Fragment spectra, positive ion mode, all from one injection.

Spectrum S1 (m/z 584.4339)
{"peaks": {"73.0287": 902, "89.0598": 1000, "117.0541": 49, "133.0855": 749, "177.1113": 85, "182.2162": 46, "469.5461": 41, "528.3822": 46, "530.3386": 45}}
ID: Composition C29H62NO10+; not identified further. Estimated probability 0.94. tR 1403 s.
Peak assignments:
m/z 177.1113 C8H17O4+
m/z 133.0855 C6H13O3+
m/z 117.0541 C5H9O3+
m/z 89.0598 C4H9O2+
m/z 73.0287 C3H5O2+

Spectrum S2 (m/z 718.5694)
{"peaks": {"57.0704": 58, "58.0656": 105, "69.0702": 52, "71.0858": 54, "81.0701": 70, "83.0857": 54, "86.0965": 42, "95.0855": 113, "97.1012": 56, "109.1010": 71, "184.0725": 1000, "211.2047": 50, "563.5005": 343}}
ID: Level 3: PC O-32:1 | C40H80NO7P | [M+H]+. tR 1403 s.
Peak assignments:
m/z 563.5005 C36H67O4+
m/z 211.2047 C14H27O+
m/z 184.0725 C5H15NO4P+
m/z 109.1010 C8H13+
m/z 97.1012 C7H13+
m/z 95.0855 C7H11+
m/z 86.0965 C5H12N+
m/z 83.0857 C6H11+
m/z 81.0701 C6H9+
m/z 71.0858 C5H11+
m/z 69.0702 C5H9+
m/z 58.0656 C3H8N+
m/z 57.0704 C4H9+

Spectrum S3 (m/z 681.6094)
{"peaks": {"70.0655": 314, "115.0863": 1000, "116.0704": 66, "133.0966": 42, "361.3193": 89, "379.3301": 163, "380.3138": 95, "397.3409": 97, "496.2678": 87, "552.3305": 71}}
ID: Ion C41H81N2O5+, likely [M+H]+ of C41H80N2O5; structure open. Likely class: Carboxylic acids and derivatives. Estimated probability 1.00. tR 1410 s.
Candidates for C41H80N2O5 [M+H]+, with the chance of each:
CCCCCCCCCCCCCCCCCC(=O)OC(CCCCCCCCCCCCCCC)CC(=O)NC(CCCN)C(=O)O: 0.43
CCCCCCCCCCCCCCCCCC(=O)OC(CCCCCCCCC)CCCCCCCC(=O)NC(CCCN)C(=O)O: 0.06
not listed: 0.51
Peak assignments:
m/z 397.3409 C23H45N2O3+
m/z 380.3138 C23H42NO3+
m/z 379.3301 C23H43N2O2+
m/z 361.3193 C23H41N2O+
m/z 133.0966 C5H13N2O2+
m/z 116.0704 C5H10NO2+
m/z 115.0863 C5H11N2O+
m/z 70.0655 C4H8N+

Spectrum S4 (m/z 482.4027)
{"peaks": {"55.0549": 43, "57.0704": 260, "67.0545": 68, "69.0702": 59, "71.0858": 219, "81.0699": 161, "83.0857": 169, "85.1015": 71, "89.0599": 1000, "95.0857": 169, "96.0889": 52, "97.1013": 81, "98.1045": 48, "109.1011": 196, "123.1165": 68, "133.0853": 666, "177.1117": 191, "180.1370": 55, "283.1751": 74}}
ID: Ion C25H56NO7+, likely [M+NH4]+ of C25H52O7; structure open. Estimated probability 0.94. tR 1410 s.
Candidates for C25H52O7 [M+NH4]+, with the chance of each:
CCCCCCCCCCCCCOCCOCCOCCOCCOCCOCCO: 0.30
CC(C)CCCCCCCCCCOCCOCCOCCOCCOCCOCCO: 0.11
not listed: 0.59
Peak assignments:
m/z 283.1751 C12H27O7+
m/z 180.1370 C11H18NO+
m/z 123.1165 C9H15+
m/z 109.1011 C8H13+
m/z 97.1013 C7H13+
m/z 95.0857 C7H11+
m/z 85.1015 C6H13+
m/z 83.0857 C6H11+
m/z 81.0699 C6H9+
m/z 71.0858 C5H11+
m/z 69.0702 C5H9+
m/z 67.0545 C5H7+
m/z 57.0704 C4H9+
m/z 55.0549 C4H7+

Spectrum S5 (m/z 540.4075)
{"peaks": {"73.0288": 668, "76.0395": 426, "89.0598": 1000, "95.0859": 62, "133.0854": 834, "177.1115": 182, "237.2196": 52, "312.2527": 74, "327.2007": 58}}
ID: Composition C27H58NO9+; not identified further. Estimated probability 0.98. tR 1412 s.
Peak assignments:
m/z 327.2007 C14H31O8+
m/z 177.1115 C8H17O4+
m/z 133.0854 C6H13O3+
m/z 95.0859 C7H11+
m/z 89.0598 C4H9O2+
m/z 73.0288 C3H5O2+

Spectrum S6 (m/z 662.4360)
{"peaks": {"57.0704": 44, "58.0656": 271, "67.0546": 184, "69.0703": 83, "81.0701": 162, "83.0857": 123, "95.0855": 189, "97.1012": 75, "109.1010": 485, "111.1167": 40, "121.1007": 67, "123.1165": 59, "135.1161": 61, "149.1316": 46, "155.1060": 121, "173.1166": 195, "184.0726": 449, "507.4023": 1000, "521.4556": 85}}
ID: Ion C34H65NO9P+, likely [M+H]+ of C34H64NO9P; structure open. Estimated probability 0.93. tR 1413 s.
Peak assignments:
m/z 521.4556 C33H61O4+
m/z 507.4023 C31H55O5+
m/z 184.0726 C5H15NO4P+
m/z 173.1166 C9H17O3+
m/z 155.1060 C9H15O2+
m/z 149.1316 C11H17+
m/z 135.1161 C10H15+
m/z 123.1165 C9H15+
m/z 121.1007 C9H13+
m/z 111.1167 C8H15+
m/z 109.1010 C8H13+
m/z 97.1012 C7H13+
m/z 95.0855 C7H11+
m/z 83.0857 C6H11+
m/z 81.0701 C6H9+
m/z 69.0703 C5H9+
m/z 67.0546 C5H7+
m/z 58.0656 C3H8N+
m/z 57.0704 C4H9+

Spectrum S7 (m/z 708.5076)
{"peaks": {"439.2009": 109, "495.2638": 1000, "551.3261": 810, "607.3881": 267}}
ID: Unassigned. tR 1417 s.

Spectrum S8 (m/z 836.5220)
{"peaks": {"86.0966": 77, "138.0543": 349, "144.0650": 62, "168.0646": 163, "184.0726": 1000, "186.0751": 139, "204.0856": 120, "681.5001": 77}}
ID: The ion is best explained as C49H75NO8P+. tR 1422 s.
Peak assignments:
m/z 681.5001 C43H70O4P+
m/z 204.0856 C8H14NO5+
m/z 184.0726 C5H15NO4P+
m/z 168.0646 C8H10NO3+
m/z 144.0650 C6H10NO3+
m/z 138.0543 C7H8NO2+
m/z 86.0966 C5H12N+

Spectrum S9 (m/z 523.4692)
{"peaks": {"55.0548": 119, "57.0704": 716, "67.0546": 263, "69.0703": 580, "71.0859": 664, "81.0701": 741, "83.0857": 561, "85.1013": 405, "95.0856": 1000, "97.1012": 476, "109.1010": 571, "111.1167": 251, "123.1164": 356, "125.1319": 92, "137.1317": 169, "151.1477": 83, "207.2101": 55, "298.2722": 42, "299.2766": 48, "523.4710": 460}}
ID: Composition C33H63O4+; not identified further. Estimated probability 1.00. tR 1428 s.
Peak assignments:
m/z 523.4710 precursor
m/z 207.2101 C15H27+
m/z 151.1477 C11H19+
m/z 137.1317 C10H17+
m/z 125.1319 C9H17+
m/z 123.1164 C9H15+
m/z 111.1167 C8H15+
m/z 109.1010 C8H13+
m/z 97.1012 C7H13+
m/z 95.0856 C7H11+
m/z 85.1013 C6H13+
m/z 83.0857 C6H11+
m/z 81.0701 C6H9+
m/z 71.0859 C5H11+
m/z 69.0703 C5H9+
m/z 67.0546 C5H7+
m/z 57.0704 C4H9+
m/z 55.0548 C4H7+

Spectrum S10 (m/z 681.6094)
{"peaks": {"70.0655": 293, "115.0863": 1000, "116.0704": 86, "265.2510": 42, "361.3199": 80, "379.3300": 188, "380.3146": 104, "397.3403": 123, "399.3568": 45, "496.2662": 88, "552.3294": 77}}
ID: Ion C41H81N2O5+, likely [M+H]+ of C41H80N2O5; structure open. Estimated probability 1.00. tR 1432 s.
Candidates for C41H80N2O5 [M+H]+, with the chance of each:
CCCCCCCCCCCCCCCCCC(=O)OC(CCCCCCCCCCCCCCC)CC(=O)NC(CCCN)C(=O)O: 0.43
CCCCCCCCCCCCCCCCCC(=O)OC(CCCCCCCCC)CCCCCCCC(=O)NC(CCCN)C(=O)O: 0.06
not listed: 0.51
Peak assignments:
m/z 399.3568 C23H47N2O3+
m/z 397.3403 C23H45N2O3+
m/z 380.3146 C23H42NO3+
m/z 379.3300 C23H43N2O2+
m/z 361.3199 C23H41N2O+
m/z 265.2510 C18H33O+
m/z 116.0704 C5H10NO2+
m/z 115.0863 C5H11N2O+
m/z 70.0655 C4H8N+

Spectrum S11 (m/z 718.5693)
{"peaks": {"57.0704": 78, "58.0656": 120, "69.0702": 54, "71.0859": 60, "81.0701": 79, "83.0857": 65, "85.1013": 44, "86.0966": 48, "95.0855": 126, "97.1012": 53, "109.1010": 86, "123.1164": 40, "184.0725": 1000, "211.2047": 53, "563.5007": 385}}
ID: Level 3: PC O-32:1 | C40H80NO7P | [M+H]+. tR 1432 s.
Peak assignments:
m/z 563.5007 C36H67O4+
m/z 211.2047 C14H27O+
m/z 184.0725 C5H15NO4P+
m/z 123.1164 C9H15+
m/z 109.1010 C8H13+
m/z 97.1012 C7H13+
m/z 95.0855 C7H11+
m/z 86.0966 C5H12N+
m/z 85.1013 C6H13+
m/z 83.0857 C6H11+
m/z 81.0701 C6H9+
m/z 71.0859 C5H11+
m/z 69.0702 C5H9+
m/z 58.0656 C3H8N+
m/z 57.0704 C4H9+

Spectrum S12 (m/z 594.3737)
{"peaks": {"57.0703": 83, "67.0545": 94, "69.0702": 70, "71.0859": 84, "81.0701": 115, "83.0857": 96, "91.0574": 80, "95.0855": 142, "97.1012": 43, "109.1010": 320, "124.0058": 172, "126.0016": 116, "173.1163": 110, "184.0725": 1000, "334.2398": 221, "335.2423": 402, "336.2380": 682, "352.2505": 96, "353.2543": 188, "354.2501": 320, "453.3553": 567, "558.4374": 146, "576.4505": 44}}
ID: Composition C29H57NO9P+; not identified further. Estimated probability 0.93. tR 1438 s.
Peak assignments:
m/z 453.3553 C27H49O5+
m/z 353.2543 C20H35NO4+•
m/z 336.2380 C16H34NO6+
m/z 335.2423 C17H35O6+
m/z 184.0725 C5H15NO4P+
m/z 173.1163 C9H17O3+
m/z 109.1010 C8H13+
m/z 97.1012 C7H13+
m/z 95.0855 C7H11+
m/z 83.0857 C6H11+
m/z 81.0701 C6H9+
m/z 71.0859 C5H11+
m/z 69.0702 C5H9+
m/z 67.0545 C5H7+
m/z 57.0703 C4H9+

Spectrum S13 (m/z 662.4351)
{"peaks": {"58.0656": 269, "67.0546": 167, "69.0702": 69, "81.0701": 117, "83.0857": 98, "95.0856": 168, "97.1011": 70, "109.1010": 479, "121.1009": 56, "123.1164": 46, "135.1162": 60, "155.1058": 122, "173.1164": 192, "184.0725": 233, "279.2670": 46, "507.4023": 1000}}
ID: Ion C34H65NO9P+, likely [M+H]+ of C34H64NO9P; structure open. Estimated probability 0.93. tR 1447 s.
Peak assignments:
m/z 507.4023 C31H55O5+
m/z 279.2670 C19H35O+
m/z 184.0725 C5H15NO4P+
m/z 173.1164 C9H17O3+
m/z 155.1058 C9H15O2+
m/z 135.1162 C10H15+
m/z 123.1164 C9H15+
m/z 121.1009 C9H13+
m/z 109.1010 C8H13+
m/z 97.1011 C7H13+
m/z 95.0856 C7H11+
m/z 83.0857 C6H11+
m/z 81.0701 C6H9+
m/z 69.0702 C5H9+
m/z 67.0546 C5H7+
m/z 58.0656 C3H8N+

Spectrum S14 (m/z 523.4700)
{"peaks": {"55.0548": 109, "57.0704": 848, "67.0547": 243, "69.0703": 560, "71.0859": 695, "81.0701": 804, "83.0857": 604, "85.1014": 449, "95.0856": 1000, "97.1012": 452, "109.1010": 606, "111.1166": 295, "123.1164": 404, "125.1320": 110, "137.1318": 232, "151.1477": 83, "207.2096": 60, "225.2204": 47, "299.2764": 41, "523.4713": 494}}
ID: Ion C33H63O4+, likely [M+H-H2O]+ of C33H64O5; structure open. Likely class: Glycerolipids. Estimated probability 0.94. tR 1449 s.
Peak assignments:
m/z 523.4713 precursor
m/z 225.2204 C15H29O+
m/z 207.2096 C15H27+
m/z 151.1477 C11H19+
m/z 137.1318 C10H17+
m/z 125.1320 C9H17+
m/z 123.1164 C9H15+
m/z 111.1166 C8H15+
m/z 109.1010 C8H13+
m/z 97.1012 C7H13+
m/z 95.0856 C7H11+
m/z 85.1014 C6H13+
m/z 83.0857 C6H11+
m/z 81.0701 C6H9+
m/z 71.0859 C5H11+
m/z 69.0703 C5H9+
m/z 67.0547 C5H7+
m/z 57.0704 C4H9+
m/z 55.0548 C4H7+

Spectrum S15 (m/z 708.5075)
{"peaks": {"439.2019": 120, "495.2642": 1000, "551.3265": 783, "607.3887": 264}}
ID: No confident match or formula. tR 1458 s.

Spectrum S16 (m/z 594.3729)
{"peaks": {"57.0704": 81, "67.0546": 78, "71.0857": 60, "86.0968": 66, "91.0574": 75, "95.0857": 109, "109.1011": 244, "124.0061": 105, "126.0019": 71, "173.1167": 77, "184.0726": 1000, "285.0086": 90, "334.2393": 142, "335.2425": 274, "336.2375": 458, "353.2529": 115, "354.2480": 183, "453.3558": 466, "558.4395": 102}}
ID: Composition C29H57NO9P+; not identified further. Estimated probability 0.93. tR 1469 s.
Peak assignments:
m/z 453.3558 C27H49O5+
m/z 336.2375 C16H34NO6+
m/z 335.2425 C17H35O6+
m/z 184.0726 C5H15NO4P+
m/z 173.1167 C9H17O3+
m/z 109.1011 C8H13+
m/z 95.0857 C7H11+
m/z 86.0968 C5H12N+
m/z 71.0857 C5H11+
m/z 67.0546 C5H7+
m/z 57.0704 C4H9+

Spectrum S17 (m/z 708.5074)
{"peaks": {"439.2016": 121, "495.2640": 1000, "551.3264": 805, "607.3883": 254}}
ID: Not annotated. tR 1469 s.

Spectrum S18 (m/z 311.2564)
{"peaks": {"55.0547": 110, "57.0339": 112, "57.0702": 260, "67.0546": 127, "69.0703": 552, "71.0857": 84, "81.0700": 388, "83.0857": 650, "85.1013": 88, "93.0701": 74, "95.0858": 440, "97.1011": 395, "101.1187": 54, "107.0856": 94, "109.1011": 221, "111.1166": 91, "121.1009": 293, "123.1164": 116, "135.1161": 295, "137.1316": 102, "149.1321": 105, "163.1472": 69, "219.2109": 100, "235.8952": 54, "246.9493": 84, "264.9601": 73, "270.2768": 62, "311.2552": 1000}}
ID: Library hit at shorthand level: MG 16:1 | C19H36O4 | [M+H-H2O]+. Double-bond position and branching are not determined. tR 1476 s.
Peak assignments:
m/z 311.2552 precursor
m/z 219.2109 C16H27+ loss of C3H8O3
m/z 163.1472 C12H19+
m/z 149.1321 C11H17+
m/z 137.1316 C10H17+
m/z 135.1161 C10H15+
m/z 123.1164 C9H15+
m/z 121.1009 C9H13+
m/z 111.1166 C8H15+
m/z 109.1011 C8H13+
m/z 107.0856 C8H11+
m/z 97.1011 C7H13+
m/z 95.0858 C7H11+
m/z 93.0701 C7H9+
m/z 85.1013 C6H13+
m/z 83.0857 C6H11+
m/z 81.0700 C6H9+
m/z 71.0857 C5H11+
m/z 69.0703 C5H9+
m/z 67.0546 C5H7+
m/z 57.0702 C4H9+
m/z 57.0339 C3H5O+
m/z 55.0547 C4H7+

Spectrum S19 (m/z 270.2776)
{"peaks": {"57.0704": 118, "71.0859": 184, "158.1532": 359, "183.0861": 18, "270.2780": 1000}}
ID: Composition C17H36NO+; not identified further. May be an in-source fragment. Estimated probability 1.00. tR 1478 s.
Peak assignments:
m/z 270.2780 precursor
m/z 158.1532 C9H20NO+
m/z 71.0859 C5H11+
m/z 57.0704 C4H9+

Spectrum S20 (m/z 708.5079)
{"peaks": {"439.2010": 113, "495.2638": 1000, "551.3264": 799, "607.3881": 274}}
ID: Not annotated. tR 1480 s.

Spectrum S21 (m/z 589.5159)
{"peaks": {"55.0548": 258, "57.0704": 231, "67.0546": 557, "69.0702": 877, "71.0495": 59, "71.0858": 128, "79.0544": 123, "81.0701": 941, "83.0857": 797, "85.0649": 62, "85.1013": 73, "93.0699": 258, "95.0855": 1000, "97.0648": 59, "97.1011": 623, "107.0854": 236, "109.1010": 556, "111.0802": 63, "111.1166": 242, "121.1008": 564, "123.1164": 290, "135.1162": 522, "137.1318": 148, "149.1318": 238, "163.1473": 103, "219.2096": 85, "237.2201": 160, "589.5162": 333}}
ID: Composition C38H69O4+; not identified further. Likely class: Glycerolipids. Estimated probability 0.99. tR 1492 s.
Peak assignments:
m/z 589.5162 precursor
m/z 237.2201 C16H29O+
m/z 219.2096 C16H27+
m/z 163.1473 C12H19+
m/z 149.1318 C11H17+
m/z 137.1318 C10H17+
m/z 135.1162 C10H15+
m/z 123.1164 C9H15+
m/z 121.1008 C9H13+
m/z 111.1166 C8H15+
m/z 111.0802 C7H11O+
m/z 109.1010 C8H13+
m/z 107.0854 C8H11+
m/z 97.1011 C7H13+
m/z 97.0648 C6H9O+
m/z 95.0855 C7H11+
m/z 93.0699 C7H9+
m/z 85.1013 C6H13+
m/z 85.0649 C5H9O+
m/z 83.0857 C6H11+
m/z 81.0701 C6H9+
m/z 79.0544 C6H7+
m/z 71.0858 C5H11+
m/z 71.0495 C4H7O+
m/z 69.0702 C5H9+
m/z 67.0546 C5H7+
m/z 57.0704 C4H9+
m/z 55.0548 C4H7+

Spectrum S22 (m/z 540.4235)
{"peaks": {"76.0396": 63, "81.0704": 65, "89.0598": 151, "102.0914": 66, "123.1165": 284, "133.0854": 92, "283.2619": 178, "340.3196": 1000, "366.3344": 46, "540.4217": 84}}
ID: Composition C31H58NO6+; not identified further. Estimated probability 0.99. tR 1495 s.
Peak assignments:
m/z 540.4217 precursor
m/z 340.3196 C21H42NO2+
m/z 283.2619 C18H35O2+
m/z 123.1165 C9H15+
m/z 102.0914 C5H12NO+
m/z 81.0704 C6H9+
m/z 76.0396 C2H6NO2+

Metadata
Organism or sample type: Arcticibacterium luteifluviistationis
MS platform: Q Exactive Plus
Preparation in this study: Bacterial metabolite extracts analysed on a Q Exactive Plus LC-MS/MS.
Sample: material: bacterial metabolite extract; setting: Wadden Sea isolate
Title: microbeMASST submission MPI Bremen
